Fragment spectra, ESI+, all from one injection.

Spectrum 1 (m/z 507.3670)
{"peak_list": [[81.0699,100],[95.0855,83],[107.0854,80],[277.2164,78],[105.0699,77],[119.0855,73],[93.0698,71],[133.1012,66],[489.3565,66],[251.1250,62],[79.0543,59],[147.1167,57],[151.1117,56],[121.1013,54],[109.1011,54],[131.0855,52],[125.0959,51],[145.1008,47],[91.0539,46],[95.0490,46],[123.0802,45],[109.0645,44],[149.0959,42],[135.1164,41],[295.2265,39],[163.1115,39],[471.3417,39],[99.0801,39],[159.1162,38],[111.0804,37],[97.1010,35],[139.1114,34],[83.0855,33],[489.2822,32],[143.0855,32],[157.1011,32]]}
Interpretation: Composition C30H51O6+; not identified further. Retention 251 s.
Peak formulas, by exact mass: 489.3565 = C30H49O5+ (loss of H2O); 295.2265 = C18H31O3+; 277.2164 = C18H29O2+; 163.1115 = C11H15O+; 159.1162 = C12H15+; 157.1011 = C12H13+; 151.1117 = C10H15O+; 149.0959 = C10H13O+; 147.1167 = C11H15+; 145.1008 = C11H13+; 143.0855 = C11H11+; 139.1114 = C9H15O+; 135.1164 = C10H15+; 133.1012 = C10H13+; 131.0855 = C10H11+; 125.0959 = C8H13O+; 123.0802 = C8H11O+; 121.1013 = C9H13+; 119.0855 = C9H11+; 111.0804 = C7H11O+; 109.1011 = C8H13+; 109.0645 = C7H9O+; 107.0854 = C8H11+; 105.0699 = C8H9+; 99.0801 = C6H11O+; 97.1010 = C7H13+; 95.0855 = C7H11+; 95.0490 = C6H7O+; 93.0698 = C7H9+; 91.0539 = C7H7+; 83.0855 = C6H11+; 81.0699 = C6H9+; 79.0543 = C6H7+

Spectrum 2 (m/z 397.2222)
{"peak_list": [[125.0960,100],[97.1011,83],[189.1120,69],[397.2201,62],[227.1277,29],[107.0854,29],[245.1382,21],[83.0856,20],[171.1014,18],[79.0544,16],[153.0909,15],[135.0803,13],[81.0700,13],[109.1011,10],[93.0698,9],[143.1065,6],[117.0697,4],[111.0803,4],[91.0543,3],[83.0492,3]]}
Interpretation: Tentative composition C21H33O7+. Another ion of the same compound would help confirm this. Retention 258 s.
Peak formulas, by exact mass: 397.2201 = precursor; 245.1382 = C12H21O5+; 227.1277 = C12H19O4+; 189.1120 = C9H17O4+; 171.1014 = C9H15O3+; 153.0909 = C9H13O2+; 143.1065 = C8H15O2+; 135.0803 = C9H11O+; 125.0960 = C8H13O+; 117.0697 = C9H9+; 109.1011 = C8H13+; 107.0854 = C8H11+; 97.1011 = C7H13+; 93.0698 = C7H9+; 83.0856 = C6H11+; 81.0700 = C6H9+; 79.0544 = C6H7+

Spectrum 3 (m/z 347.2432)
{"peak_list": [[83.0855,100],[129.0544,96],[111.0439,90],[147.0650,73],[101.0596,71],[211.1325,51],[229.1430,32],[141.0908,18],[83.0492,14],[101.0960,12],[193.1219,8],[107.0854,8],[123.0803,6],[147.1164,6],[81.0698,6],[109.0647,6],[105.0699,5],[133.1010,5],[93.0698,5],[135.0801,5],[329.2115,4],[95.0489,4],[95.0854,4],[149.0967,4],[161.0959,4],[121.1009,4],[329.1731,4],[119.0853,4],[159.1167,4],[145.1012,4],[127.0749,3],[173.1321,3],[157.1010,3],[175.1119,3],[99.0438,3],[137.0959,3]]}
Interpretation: Ion C18H35O6+, likely [M+H]+ of C18H34O6; structure open. Class: Fatty Acyls. Retention 259 s.
Peak formulas, by exact mass: 229.1430 = C12H21O4+; 161.0959 = C11H13O+; 149.0967 = C10H13O+; 147.1164 = C11H15+; 147.0650 = C6H11O4+; 141.0908 = C8H13O2+; 135.0801 = C9H11O+; 133.1010 = C10H13+; 129.0544 = C6H9O3+; 123.0803 = C8H11O+; 111.0439 = C6H7O2+; 109.0647 = C7H9O+; 107.0854 = C8H11+; 105.0699 = C8H9+; 101.0960 = C6H13O+; 101.0596 = C5H9O2+; 95.0854 = C7H11+; 95.0489 = C6H7O+; 93.0698 = C7H9+; 83.0855 = C6H11+; 83.0492 = C5H7O+; 81.0698 = C6H9+
Possible structures for C18H34O6 [M+H]+ (probability): bis(6-hydroxyhexyl) hexanedioate, O=C(CCCCC(=O)OCCCCCCO)OCCCCCCO, p=0.21; something else, p=0.79

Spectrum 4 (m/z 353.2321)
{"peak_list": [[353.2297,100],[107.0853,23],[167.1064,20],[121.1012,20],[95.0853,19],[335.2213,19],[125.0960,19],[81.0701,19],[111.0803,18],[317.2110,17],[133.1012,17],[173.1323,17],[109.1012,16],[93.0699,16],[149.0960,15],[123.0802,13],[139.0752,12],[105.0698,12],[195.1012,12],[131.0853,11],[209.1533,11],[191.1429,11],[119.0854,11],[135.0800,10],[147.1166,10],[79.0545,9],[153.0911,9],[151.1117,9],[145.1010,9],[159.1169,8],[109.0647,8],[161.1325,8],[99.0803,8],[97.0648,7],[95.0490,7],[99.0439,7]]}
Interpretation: Unknown. Retention 273 s.

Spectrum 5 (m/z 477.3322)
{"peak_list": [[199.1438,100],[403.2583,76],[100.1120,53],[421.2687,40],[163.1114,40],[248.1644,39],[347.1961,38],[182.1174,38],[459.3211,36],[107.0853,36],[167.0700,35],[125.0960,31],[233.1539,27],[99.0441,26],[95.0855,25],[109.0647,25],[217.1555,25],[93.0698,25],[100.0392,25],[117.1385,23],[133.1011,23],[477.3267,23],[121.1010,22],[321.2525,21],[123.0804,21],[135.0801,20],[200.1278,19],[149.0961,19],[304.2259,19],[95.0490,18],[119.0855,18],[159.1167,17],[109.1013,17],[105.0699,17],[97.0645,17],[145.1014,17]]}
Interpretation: Composition C27H45N2O5+; not identified further. Retention 303 s.
Peak formulas, by exact mass: 477.3267 = precursor; 459.3211 = C27H43N2O4+ (loss of H2O); 421.2687 = C23H37N2O5+ (loss of C4H8); 403.2583 = C23H35N2O4+ (loss of C4H10O); 347.1961 = C19H27N2O4+; 321.2525 = C19H33N2O2+; 304.2259 = C19H30NO2+; 248.1644 = C15H22NO2+; 233.1539 = C15H21O2+; 217.1555 = C10H21N2O3+; 200.1278 = C10H18NO3+; 199.1438 = C10H19N2O2+; 182.1174 = C10H16NO2+; 167.0700 = C9H11O3+; 163.1114 = C11H15O+; 159.1167 = C12H15+; 149.0961 = C10H13O+; 145.1014 = C11H13+; 135.0801 = C9H11O+; 133.1011 = C10H13+; 125.0960 = C8H13O+; 123.0804 = C8H11O+; 121.1010 = C9H13+; 119.0855 = C9H11+; 117.1385 = C6H17N2+; 109.1013 = C8H13+; 109.0647 = C7H9O+; 107.0853 = C8H11+; 105.0699 = C8H9+; 100.1120 = C6H14N+; 100.0392 = C4H6NO2+; 99.0441 = C5H7O2+; 97.0645 = C6H9O+; 95.0855 = C7H11+; 95.0490 = C6H7O+; 93.0698 = C7H9+

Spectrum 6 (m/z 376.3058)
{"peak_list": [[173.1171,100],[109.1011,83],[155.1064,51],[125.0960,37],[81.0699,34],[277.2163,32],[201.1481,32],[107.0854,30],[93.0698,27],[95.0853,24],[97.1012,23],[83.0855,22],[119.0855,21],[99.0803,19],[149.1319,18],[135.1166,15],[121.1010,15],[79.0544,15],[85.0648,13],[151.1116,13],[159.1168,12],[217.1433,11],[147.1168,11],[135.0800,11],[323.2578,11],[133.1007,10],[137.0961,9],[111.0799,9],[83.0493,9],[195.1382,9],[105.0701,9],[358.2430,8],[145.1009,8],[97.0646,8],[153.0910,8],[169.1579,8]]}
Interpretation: Ion C20H42NO5+, likely [M+NH4]+ of C20H38O5; structure open. Retention 305 s.
Peak formulas, by exact mass: 323.2578 = C20H35O3+ (loss of 2 H2O + NH3); 277.2163 = C18H29O2+ (loss of C2H13NO3); 217.1433 = C11H21O4+; 201.1481 = C11H21O3+; 195.1382 = C12H19O2+; 173.1171 = C9H17O3+; 169.1579 = C11H21O+; 159.1168 = C12H15+; 155.1064 = C9H15O2+; 153.0910 = C9H13O2+; 151.1116 = C10H15O+; 149.1319 = C11H17+; 147.1168 = C11H15+; 145.1009 = C11H13+; 137.0961 = C9H13O+; 135.1166 = C10H15+; 135.0800 = C9H11O+; 133.1007 = C10H13+; 125.0960 = C8H13O+; 121.1010 = C9H13+; 119.0855 = C9H11+; 111.0799 = C7H11O+; 109.1011 = C8H13+; 107.0854 = C8H11+; 105.0701 = C8H9+; 99.0803 = C6H11O+; 97.1012 = C7H13+; 97.0646 = C6H9O+; 95.0853 = C7H11+; 93.0698 = C7H9+; 85.0648 = C5H9O+; 83.0855 = C6H11+; 83.0493 = C5H7O+; 81.0699 = C6H9+; 79.0544 = C6H7+

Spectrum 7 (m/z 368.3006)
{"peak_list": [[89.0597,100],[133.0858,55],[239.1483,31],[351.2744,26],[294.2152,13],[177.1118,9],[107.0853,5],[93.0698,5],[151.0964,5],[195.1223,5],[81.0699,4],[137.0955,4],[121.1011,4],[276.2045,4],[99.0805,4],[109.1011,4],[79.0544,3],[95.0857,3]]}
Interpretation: Ion C18H42NO6+, likely [M+NH4]+ of C18H38O6; structure open. Class: Organooxygen compounds. Retention 308 s.
Peak formulas, by exact mass: 351.2744 = C18H39O6+ (loss of NH3); 239.1483 = C10H23O6+; 195.1223 = C8H19O5+; 177.1118 = C8H17O4+; 151.0964 = C6H15O4+; 133.0858 = C6H13O3+; 107.0853 = C8H11+; 93.0698 = C7H9+; 89.0597 = C4H9O2+; 81.0699 = C6H9+
Possible structures for C18H38O6 [M+NH4]+ (probability): 3,6,9,12,15-Pentaoxatricosan-1-ol, CCCCCCCCOCCOCCOCCOCCOCCO, p=0.36; something else, p=0.64

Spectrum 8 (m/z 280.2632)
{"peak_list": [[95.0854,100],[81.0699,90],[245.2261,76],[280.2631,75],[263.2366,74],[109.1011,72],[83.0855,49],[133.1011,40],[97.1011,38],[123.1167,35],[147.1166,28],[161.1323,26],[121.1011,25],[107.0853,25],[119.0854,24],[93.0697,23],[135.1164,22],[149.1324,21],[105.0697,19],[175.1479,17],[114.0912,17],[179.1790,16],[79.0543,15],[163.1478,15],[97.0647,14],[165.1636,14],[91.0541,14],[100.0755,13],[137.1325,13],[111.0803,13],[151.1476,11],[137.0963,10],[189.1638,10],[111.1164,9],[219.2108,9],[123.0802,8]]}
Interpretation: Composition C18H34NO+; not identified further. Class: Fatty Acyls. Retention 341 s.
Peak formulas, by exact mass: 280.2631 = precursor; 263.2366 = C18H31O+ (loss of NH3); 245.2261 = C18H29+ (loss of H2O + NH3); 219.2108 = C16H27+ (loss of C2H7NO); 179.1790 = C13H23+; 165.1636 = C12H21+; 163.1478 = C12H19+; 151.1476 = C11H19+; 149.1324 = C11H17+; 147.1166 = C11H15+; 137.1325 = C10H17+; 137.0963 = C9H13O+; 135.1164 = C10H15+; 133.1011 = C10H13+; 123.1167 = C9H15+; 123.0802 = C8H11O+; 121.1011 = C9H13+; 119.0854 = C9H11+; 114.0912 = C6H12NO+; 111.1164 = C8H15+; 111.0803 = C7H11O+; 109.1011 = C8H13+; 107.0853 = C8H11+; 105.0697 = C8H9+; 100.0755 = C5H10NO+; 97.1011 = C7H13+; 97.0647 = C6H9O+; 95.0854 = C7H11+; 93.0697 = C7H9+; 91.0541 = C7H7+; 83.0855 = C6H11+; 81.0699 = C6H9+; 79.0543 = C6H7+

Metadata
Species named by the depositors: Homo sapiens
MS platform: Q Exactive
Preparation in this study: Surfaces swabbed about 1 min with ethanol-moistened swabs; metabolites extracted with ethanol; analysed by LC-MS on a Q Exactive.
Extract: ethanol
Material: surface swab
Setting: house
Dataset: Homechem LCMS data
